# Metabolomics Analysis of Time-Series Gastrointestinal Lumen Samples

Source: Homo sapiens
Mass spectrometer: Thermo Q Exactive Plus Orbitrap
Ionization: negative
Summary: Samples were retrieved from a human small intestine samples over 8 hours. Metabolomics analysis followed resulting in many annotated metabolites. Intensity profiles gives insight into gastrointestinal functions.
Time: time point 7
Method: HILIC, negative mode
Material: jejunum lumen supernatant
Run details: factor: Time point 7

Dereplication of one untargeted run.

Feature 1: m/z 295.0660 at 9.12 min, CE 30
strong (>30%): 59.0123 [C2H3O2-] 71.0123 [C3H3O2-] 89.0228 [C3H5O3-] 133.0126 [C4H5O5-] 179.0549 [C6H11O6-]
medium (5-30%): 72.9918 [C2HO3-] 101.0227 [C4H5O3-] 113.0229 [C5H5O3-] 115.0020 [C4H3O4-] 119.0332 [C4H7O4-] 131.0338 [C5H7O4-] 143.0339 [C6H7O4-] 161.0446 [C6H9O5-] 205.0342 [C7H9O7- (loss of C3H6O3)] 295.0668 [precursor]
weak (<5%): 87.0072 [C3H3O3-]
Annotation: Composition C10H15O10-; not identified further.

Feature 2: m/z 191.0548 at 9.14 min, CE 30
strong (>30%): 85.0279 [C4H5O2-] 111.0072 [C5H3O3- (loss of C2H8O3)] 191.0547 [precursor]
medium (5-30%): 57.0330 [C3H5O-] 59.0122 [C2H3O2-] 87.0071 [C3H3O3-] 101.0591 [C5H9O2- (loss of C2H2O4)] 102.9473 129.0178 [C5H5O4- (loss of C2H6O2)]
weak (<5%): 147.0281 [C5H7O5- (loss of C2H4O)]
Annotation: Composition C7H11O6-; not identified further. May be an in-source fragment.

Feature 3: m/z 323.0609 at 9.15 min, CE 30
strong (>30%): 85.0278 [C4H5O2-] 87.0073 [C3H3O3-] 323.0620 [precursor]
medium (5-30%): 127.0386 [C6H7O3-] 153.0180 [C7H5O4-] 175.0238 [C6H7O6-]
weak (<5%): 72.9910 [C2HO3-] 101.0233 [C4H5O3-]
Annotation: Ion C11H15O11-, likely [M-H]- of C11H16O11; structure open.
Ranked candidates for C11H16O11 [M-H]-: O=C(O)CC(O)(CC(=O)C(=O)C(O)C(O)C(O)CO)C(=O)O (in silico): 6%; CC(=O)C(=O)OOC(=O)CC1(O)OC(CO)C(O)C(O)C1O: 5%; not listed: 89%

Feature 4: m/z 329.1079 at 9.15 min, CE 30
strong (>30%): 59.0123 [C2H3O2-] 71.0123 [C3H3O2-] 89.0229 [C3H5O3-] 101.0229 [C4H5O3-]
medium (5-30%): 72.0204 73.0279 [C3H5O2-] 113.0231 [C5H5O3-] 119.0333 [C4H7O4-] 131.0331 [C5H7O4-] 143.0336 [C6H7O4-] 149.0441 [C5H9O5-] 161.0449 [C6H9O5-] 179.0548 [C6H11O6-] 255.1233 256.0922
Annotation: Composition C11H21O11-; not identified further.

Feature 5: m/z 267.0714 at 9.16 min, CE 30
strong (>30%): 113.0228 [C5H5O3-] 267.0715 [precursor]
medium (5-30%): 59.0122 [C2H3O2-] 71.0123 [C3H3O2-] 75.0071 [C2H3O3-] 85.0280 [C4H5O2-] 87.0072 [C3H3O3-] 99.0072 [C4H3O3-]
weak (<5%): 89.0227 [C3H5O3-] 95.0120 [C5H3O2-] 207.0501 [C7H11O7- (loss of C2H4O2)] 249.0608 [C9H13O8- (loss of H2O)]
Annotation: Ion C9H15O9-, likely [M-H]- of C9H16O9; structure open.
Ranked candidates for C9H16O9 [M-H]-: O=C(O)C1OC(OCC(O)CO)C(O)C(O)C1O (in silico): 6%; O=C(O)C1OC(C(O)C(O)CO)C(O)C(O)C1O: 5%; O=C(O)C1OC(OC(CO)CO)C(O)C(O)C1O (in silico): 4%; not listed: 85%

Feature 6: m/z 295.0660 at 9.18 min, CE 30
strong (>30%): 59.0123 [C2H3O2-] 71.0123 [C3H3O2-] 89.0228 [C3H5O3-] 133.0126 [C4H5O5-]
medium (5-30%): 101.0227 [C4H5O3-] 113.0228 [C5H5O3-] 115.0021 [C4H3O4-] 119.0334 [C4H7O4-] 131.0333 [C5H7O4-] 143.0334 [C6H7O4-] 161.0443 [C6H9O5-] 179.0546 [C6H11O6-] 205.0349 [C7H9O7- (loss of C3H6O3)] 295.0651 [precursor]
Annotation: Composition C10H15O10-; not identified further.

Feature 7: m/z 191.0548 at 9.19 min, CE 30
strong (>30%): 85.0279 [C4H5O2-] 87.0072 [C3H3O3-] 111.0072 [C5H3O3- (loss of C2H8O3)] 191.0547 [precursor]
medium (5-30%): 57.0331 [C3H5O-] 59.0123 [C2H3O2-] 101.0593 [C5H9O2- (loss of C2H2O4)] 102.9473 129.0178 [C5H5O4- (loss of C2H6O2)] 147.0283 [C5H7O5- (loss of C2H4O)]
Annotation: Composition C7H11O6-; not identified further. May be an in-source fragment.

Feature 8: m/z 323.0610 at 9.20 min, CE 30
strong (>30%): 85.0275 [C4H5O2-] 87.0072 [C3H3O3-] 323.0610 [precursor]
medium (5-30%): 127.0386 [C6H7O3-] 199.1169 257.0995
weak (<5%): 85.1041 97.0051 101.0230 [C4H5O3-] 103.0026 [C3H3O4-]
Annotation: Composition C11H15O11-; not identified further.

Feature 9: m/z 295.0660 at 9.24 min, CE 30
strong (>30%): 59.0123 [C2H3O2-] 71.0123 [C3H3O2-] 89.0229 [C3H5O3-] 133.0126 [C4H5O5-] 179.0548 [C6H11O6-]
medium (5-30%): 101.0228 [C4H5O3-] 113.0229 [C5H5O3-] 115.0021 [C4H3O4-] 119.0336 [C4H7O4-] 143.0338 [C6H7O4-] 161.0446 [C6H9O5-] 205.0347 [C7H9O7- (loss of C3H6O3)] 295.0668 [precursor]
Annotation: Composition C10H15O10-; not identified further.

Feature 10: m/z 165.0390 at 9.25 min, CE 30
strong (>30%): 75.0072 [C2H3O3- (loss of C3H6O3)] 165.0392 [precursor]
medium (5-30%): 59.0123 [C2H3O2-] 96.9683 121.0281 129.0179 [C5H5O4- (loss of 2 H2O)] 147.0284 [C5H7O5- (loss of H2O)]
weak (<5%): 57.0331 [C3H5O-] 87.0071 [C3H3O3- (loss of C2H6O3)]
Annotation: Composition C5H9O6-; not identified further. Class: Organooxygen compounds.

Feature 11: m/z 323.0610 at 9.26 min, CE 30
strong (>30%): 85.0279 [C4H5O2-] 87.0073 [C3H3O3-] 323.0598 [precursor]
medium (5-30%): 101.0229 [C4H5O3-] 127.0385 [C6H7O3-] 153.0198 317.8690
Annotation: Ion C11H15O11-, likely [M-H]- of C11H16O11; structure open.
Ranked candidates for C11H16O11 [M-H]-: O=C(O)CC(O)(CC(=O)C(=O)C(O)C(O)C(O)CO)C(=O)O (in silico): 6%; CC(=O)C(=O)OOC(=O)CC1(O)OC(CO)C(O)C(O)C1O: 5%; not listed: 89%

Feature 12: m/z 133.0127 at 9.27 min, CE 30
strong (>30%): 71.0123 [C3H3O2- (loss of CH2O3)] 115.0024 [C4H3O4- (loss of H2O)]
medium (5-30%): 133.0124 [precursor]
Annotation: Composition C4H5O5-; not identified further.

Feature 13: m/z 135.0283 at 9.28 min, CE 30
strong (>30%): 75.0073 [C2H3O3- (loss of C2H4O2)] 135.0290 [precursor]
medium (5-30%): 59.0125 [C2H3O2- (loss of C2H4O3)] 91.0579
Annotation: Composition C4H7O5-; not identified further.

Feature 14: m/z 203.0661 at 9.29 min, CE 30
strong (>30%): 74.0232 [C2H4NO2-] 88.0388 [C3H6NO2-] 141.0653 [C6H9N2O2- (loss of CH2O3)] 185.0554 [C7H9N2O4- (loss of H2O)]
medium (5-30%): 85.0388 [C3H5N2O-] 113.0341 [C4H5N2O2- (loss of C3H6O3)] 115.0860 [C5H11N2O- (loss of C2O4)] 128.0340 [C5H6NO3- (loss of C2H5NO2)] 168.0287 [C7H6NO4- (loss of H2O + NH3)] 203.0669 [precursor]
weak (<5%): 159.0759 [C6H11N2O3- (loss of CO2)]
Annotation: Ion C7H11N2O5-, likely [M-H]- of C7H12N2O5; structure open. Class: Carboxylic acids and derivatives.
Ranked candidates for C7H12N2O5 [M-H]-: aspartylalanine, CC(NC(=O)C(N)CC(=O)O)C(=O)O: 6%; NC(CCC(=O)O)C(=O)NCC(=O)O: 5%; glycyl-glutamate, NCC(=O)NC(CCC(=O)O)C(=O)O: 4%; not listed: 85%

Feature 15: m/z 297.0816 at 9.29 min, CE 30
strong (>30%): 181.0702 [C6H13O6-]
medium (5-30%): 71.0122 [C3H3O2-] 101.0227 [C4H5O3-] 115.0020 [C4H3O4-] 133.0126 [C4H5O5-] 297.0812 [precursor]
Annotation: Ion C10H17O10-, likely [M-H]- of C10H18O10; structure open.
Ranked candidates for C10H18O10 [M-H]-: O=C(O)CC(OCC(O)C(O)C(O)C(O)CO)C(=O)O: 25%; O=C(O)CC(O)C(=O)OCC(O)C(O)C(O)C(O)CO: 22%; O=C(CC(O)C(=O)O)OCC(O)C(O)C(O)C(O)CO: 11%; not listed: 42%

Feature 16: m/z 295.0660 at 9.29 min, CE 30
strong (>30%): 59.0123 [C2H3O2-] 71.0123 [C3H3O2-] 89.0228 [C3H5O3-] 133.0126 [C4H5O5-] 179.0544 [C6H11O6-]
medium (5-30%): 101.0229 [C4H5O3-] 113.0228 [C5H5O3-] 115.0020 [C4H3O4-] 119.0335 [C4H7O4-] 143.0334 [C6H7O4-] 161.0437 [C6H9O5-] 205.0340 [C7H9O7- (loss of C3H6O3)] 295.0657 [precursor]
Annotation: Composition C10H15O10-; not identified further.

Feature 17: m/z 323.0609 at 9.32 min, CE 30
strong (>30%): 87.0072 [C3H3O3-] 127.0387 [C6H7O3-] 323.0627
medium (5-30%): 80.9475 85.0280 [C4H5O2-] 91.1028 113.0226 [C5H5O3-] 201.9509 291.7566
Annotation: Ion C11H15O11-, likely [M-H]- of C11H16O11; structure open.
Ranked candidates for C11H16O11 [M-H]-: O=C(O)CC(O)(CC(=O)C(=O)C(O)C(O)C(O)CO)C(=O)O (in silico): 6%; CC(=O)C(=O)OOC(=O)CC1(O)OC(CO)C(O)C(O)C1O: 5%; not listed: 89%

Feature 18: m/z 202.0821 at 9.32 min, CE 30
strong (>30%): 87.0547 [C3H7N2O-] 114.0180 [C4H4NO3- (loss of C3H8N2O)] 184.0713 [C7H10N3O3- (loss of H2O)] 202.0822 [precursor]
medium (5-30%): 70.0284 [C3H4NO-] 96.0075 [C4H2NO2-]
Annotation: Composition C7H12N3O4-; not identified further. Class: Carboxylic acids and derivatives.

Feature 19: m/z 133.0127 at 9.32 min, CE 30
strong (>30%): 71.0123 [C3H3O2- (loss of CH2O3)] 115.0019 [C4H3O4- (loss of H2O)]
medium (5-30%): 127.9728 133.0125 [precursor]
Annotation: Composition C4H5O5-; not identified further.

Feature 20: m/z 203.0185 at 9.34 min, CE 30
strong (>30%): 69.0330 [C4H5O-] 71.0124 [C3H3O2-] 97.0280 [C5H5O2-] 135.0478 203.0181 [precursor]
medium (5-30%): 85.0279 [C4H5O2-] 87.0071 [C3H3O3-] 88.0386 141.0179 [C6H5O4- (loss of CH2O3)] 141.0658 168.0285 185.0563 185.0724 198.8724
weak (<5%): 72.9916 [C2HO3-] 74.0232 75.0073 [C2H3O3-] 91.0578 113.0342 115.0024 [C4H3O4- (loss of C3H4O3)] 159.0283 [C6H7O5- (loss of CO2)] 198.8551
Annotation: Ion C7H7O7-, likely [M-H]- of C7H8O7; structure open.
Ranked candidates for C7H8O7 [M-H]-: O=C(O)CC(O)C1OC(=O)C(O)=C1O: 24%; Daucic acid, O=C(O)C1=CC(O)C(O)C(C(=O)O)O1: 12%; not listed: 64%

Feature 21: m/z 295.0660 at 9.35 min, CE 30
strong (>30%): 59.0123 [C2H3O2-] 71.0123 [C3H3O2-] 89.0228 [C3H5O3-] 133.0126 [C4H5O5-] 179.0544 [C6H11O6-]
medium (5-30%): 101.0228 [C4H5O3-] 113.0227 [C5H5O3-] 115.0020 [C4H3O4-] 119.0334 [C4H7O4-] 143.0335 [C6H7O4-] 161.0441 [C6H9O5-] 205.0339 [C7H9O7- (loss of C3H6O3)] 295.0659 [precursor]
Annotation: Composition C10H15O10-; not identified further.

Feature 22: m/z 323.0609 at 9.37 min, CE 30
strong (>30%): 85.0278 [C4H5O2-] 87.0071 [C3H3O3-] 127.0385 [C6H7O3-] 323.0615 [precursor]
medium (5-30%): 58.9519 71.0124 [C3H3O2-] 101.0227 [C4H5O3-] 109.0280 [C6H5O2-] 113.0227 [C5H5O3-] 189.0387 [C7H9O6-]
weak (<5%): 64.9538 188.8669 314.1949
Annotation: Ion C11H15O11-, likely [M-H]- of C11H16O11; structure open.
Ranked candidates for C11H16O11 [M-H]-: O=C(O)CC(O)(CC(=O)C(=O)C(O)C(O)C(O)CO)C(=O)O (in silico): 6%; CC(=O)C(=O)OOC(=O)CC1(O)OC(CO)C(O)C(O)C1O: 5%; not listed: 89%
